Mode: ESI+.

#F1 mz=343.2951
above 30% of base peak: 240.233 [C15H30NO+]	241.234 | 10-30%: 95.093	183.176 | below 10%: 55.939	81.071	85.104	96.092	109.103	115.083	125.121	183.200	184.183	185.131 [C14H17+]	212.934	242.912	245.192	249.220 [C17H29O+ (C2H10N2O2 lost)]
Result: The ion is C19H39N2O3+. Class: Carboxylic acids and derivatives. Estimated probability 1.00. Retention 5.4 min.

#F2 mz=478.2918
above 30% of base peak: 275.129	337.276 [C21H37O3+]	338.276 | 10-30%: 58.025	81.071 [C6H9+]	93.073	95.089	105.073	107.088	119.088	123.121	124.021	136.077	147.119	163.155	175.144	198.025	202.099	223.186	225.840	231.128	235.204 [C16H27O+]	263.237 [C18H31O+]	264.239	307.282 | below 10%: 131.005	135.114	337.061
Result: lysophosphatidylethanolamine; LPE 18:2; C23H44NO7P; [M+H]+. Retention 6.4 min.

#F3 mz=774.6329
above 30% of base peak: 184.074 | 10-30%: 183.935	185.072	200.137	242.281	305.951	317.249 [C21H33O2+]	421.232	631.557	646.961	648.473	719.234	735.095	772.418	772.598	774.622 | below 10%: 81.007	151.012	264.265	265.193	335.923	377.276	467.219	567.981	574.561	591.364	723.029	772.637
Result: [M+H]+ of PC O-36:1, C44H88NO7P (rule-based lipid annotation). Retention 7.1 min.

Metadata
Organism listed for the study: Homo sapiens
Instrument: maXis
Preparation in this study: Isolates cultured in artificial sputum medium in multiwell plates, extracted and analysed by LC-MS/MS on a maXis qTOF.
Medium: artificial sputum medium
Material: culture
Study: CF Strains ASM Media
